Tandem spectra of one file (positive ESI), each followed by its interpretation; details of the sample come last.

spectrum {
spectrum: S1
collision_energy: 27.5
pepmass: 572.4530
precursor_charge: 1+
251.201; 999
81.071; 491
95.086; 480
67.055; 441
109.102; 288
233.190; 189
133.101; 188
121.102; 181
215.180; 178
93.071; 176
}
Fragment formulas: 251.201 C16H27O2+, 95.086 C7H11+, 81.071 C6H9+. C32H62NO7+; most likely C32H58O7 as [M+NH4]+. No structure assigned.

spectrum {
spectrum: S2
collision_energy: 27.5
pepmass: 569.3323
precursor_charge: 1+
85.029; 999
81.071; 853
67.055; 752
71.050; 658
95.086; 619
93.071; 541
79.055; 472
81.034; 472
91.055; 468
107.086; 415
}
Peaks explained: 85.029 C4H5O2+, 81.071 C6H9+. The ion is C30H49O10+.

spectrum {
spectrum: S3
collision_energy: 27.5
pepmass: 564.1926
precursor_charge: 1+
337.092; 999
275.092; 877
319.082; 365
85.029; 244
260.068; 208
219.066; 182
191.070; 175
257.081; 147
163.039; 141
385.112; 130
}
C23H34NO15+; most likely C23H30O15 as [M+NH4]+. No structure assigned.

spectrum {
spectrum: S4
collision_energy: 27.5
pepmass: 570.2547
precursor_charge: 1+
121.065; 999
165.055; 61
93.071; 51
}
Main product ions: 165.055 C9H9O3+, 121.065 C8H9O+. Tentative composition C27H40NO12+.

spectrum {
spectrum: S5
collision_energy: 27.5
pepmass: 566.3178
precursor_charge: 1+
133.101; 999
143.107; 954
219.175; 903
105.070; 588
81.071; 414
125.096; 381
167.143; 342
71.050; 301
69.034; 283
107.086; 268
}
C26H48NO12+; most likely C26H44O12 as [M+NH4]+. No structure assigned.

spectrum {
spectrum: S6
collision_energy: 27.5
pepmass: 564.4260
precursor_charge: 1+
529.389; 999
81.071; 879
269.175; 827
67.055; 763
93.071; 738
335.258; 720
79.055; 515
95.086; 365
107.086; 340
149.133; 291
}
C33H58NO6+; most likely C33H54O6 as [M+NH4]+. No structure assigned.

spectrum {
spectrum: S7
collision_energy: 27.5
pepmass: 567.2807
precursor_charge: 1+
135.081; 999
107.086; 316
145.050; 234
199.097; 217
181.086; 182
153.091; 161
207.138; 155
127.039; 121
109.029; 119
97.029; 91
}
The ion is C29H43O11+.

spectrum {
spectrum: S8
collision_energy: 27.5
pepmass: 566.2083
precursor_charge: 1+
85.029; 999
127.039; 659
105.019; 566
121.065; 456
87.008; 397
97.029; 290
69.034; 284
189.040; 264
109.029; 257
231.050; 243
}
C23H36NO15+; most likely C23H32O15 as [M+NH4]+. No structure assigned.

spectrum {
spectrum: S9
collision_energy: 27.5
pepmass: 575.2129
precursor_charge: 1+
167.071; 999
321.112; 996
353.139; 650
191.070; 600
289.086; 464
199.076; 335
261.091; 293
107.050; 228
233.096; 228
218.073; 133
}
The ion is C29H35O12+.

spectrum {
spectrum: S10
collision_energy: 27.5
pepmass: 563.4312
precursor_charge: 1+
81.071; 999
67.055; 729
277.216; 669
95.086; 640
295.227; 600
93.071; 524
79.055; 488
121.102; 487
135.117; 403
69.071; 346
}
The ion is C34H59O6+.

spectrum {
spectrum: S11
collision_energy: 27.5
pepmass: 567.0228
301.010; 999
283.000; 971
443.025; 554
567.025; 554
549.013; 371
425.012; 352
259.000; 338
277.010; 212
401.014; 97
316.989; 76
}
Not annotated.

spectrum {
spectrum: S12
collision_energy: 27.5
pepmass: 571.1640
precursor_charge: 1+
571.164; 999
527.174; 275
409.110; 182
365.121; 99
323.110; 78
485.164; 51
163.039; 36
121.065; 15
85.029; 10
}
C23H32NaO15+; most likely C23H32O15 as [M+Na]+. No structure assigned. Likely class: Phenols.
Structure candidates for C23H32O15 [M+Na]+, most likely first: 16% O=C(O)CC(=O)OCC1OC(OCCc2ccc(OC3OC(CO)C(O)C(O)C3O)cc2)C(O)C(O)C1O (in silico); 84% other

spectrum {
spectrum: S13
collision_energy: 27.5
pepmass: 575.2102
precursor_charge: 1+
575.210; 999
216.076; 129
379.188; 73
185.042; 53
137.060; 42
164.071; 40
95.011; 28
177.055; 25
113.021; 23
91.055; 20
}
C27H36NaO12+; most likely C27H36O12 as [M+Na]+. No structure assigned.
Structure candidates for C27H36O12 [M+Na]+, most likely first: 7% C=CCc1cc(OC)c(OC(COC2OC(CO)C(O)C(O)C2O)C(O)c2ccc(O)c(OC)c2)c(OC)c1 (in silico); 6% C=CCc1cc(OC)c(OC(CO)C(OC2OC(CO)C(O)C(O)C2O)c2ccc(O)c(OC)c2)c(OC)c1 (in silico); 3% COCC=Cc1ccc(OC(CO)C(O)c2ccc(OC3OC(CO)C(O)C(O)C3O)c(OC)c2)c(OC)c1; 84% other

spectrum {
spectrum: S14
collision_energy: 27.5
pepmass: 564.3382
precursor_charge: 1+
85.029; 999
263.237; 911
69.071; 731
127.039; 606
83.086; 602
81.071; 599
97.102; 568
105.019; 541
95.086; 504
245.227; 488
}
Main product ions: 263.237 C18H31O+, 85.029 C4H5O2+. C27H50NO11+; most likely C27H46O11 as [M+NH4]+. No structure assigned. Likely class: Fatty Acyls.

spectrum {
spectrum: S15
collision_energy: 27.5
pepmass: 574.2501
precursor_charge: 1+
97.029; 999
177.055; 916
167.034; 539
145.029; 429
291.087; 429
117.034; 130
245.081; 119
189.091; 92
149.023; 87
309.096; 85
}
Assigned ions: 177.055 C10H9O3+, 97.029 C5H5O2+. C26H40NO13+; most likely C26H36O13 as [M+NH4]+. No structure assigned.

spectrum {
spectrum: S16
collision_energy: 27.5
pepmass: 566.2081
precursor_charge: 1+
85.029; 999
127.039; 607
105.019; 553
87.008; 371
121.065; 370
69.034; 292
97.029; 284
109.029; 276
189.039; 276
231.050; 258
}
Fragment formulas: 127.039 C6H7O3+, 105.019 C3H5O4+, 87.008 C3H3O3+, 85.029 C4H5O2+. C23H36NO15+; most likely C23H32O15 as [M+NH4]+. No structure assigned.

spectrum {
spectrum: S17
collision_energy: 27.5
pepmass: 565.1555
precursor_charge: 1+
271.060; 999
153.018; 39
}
The ion is C26H29O14+. Likely class: Flavonoids.

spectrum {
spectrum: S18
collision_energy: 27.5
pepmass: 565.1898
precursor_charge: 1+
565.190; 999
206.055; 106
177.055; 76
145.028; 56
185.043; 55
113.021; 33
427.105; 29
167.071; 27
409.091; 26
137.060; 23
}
C25H34NaO13+; most likely C25H34O13 as [M+Na]+. No structure assigned.

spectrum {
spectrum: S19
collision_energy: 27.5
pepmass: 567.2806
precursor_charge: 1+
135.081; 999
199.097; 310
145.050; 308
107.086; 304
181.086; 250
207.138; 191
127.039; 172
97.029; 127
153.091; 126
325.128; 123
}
The ion is C29H43O11+.

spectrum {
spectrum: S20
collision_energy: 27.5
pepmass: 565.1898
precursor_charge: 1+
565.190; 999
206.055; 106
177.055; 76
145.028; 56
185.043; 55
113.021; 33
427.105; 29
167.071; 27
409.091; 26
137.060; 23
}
C25H34NaO13+; most likely C25H34O13 as [M+Na]+. No structure assigned.

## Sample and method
Organism listed for the study: Osmanthus fragrans
Acquired on: Q Exactive
Study: Reference metabolome of Osmanthus fragrans, several tissues, redundant spectra removed
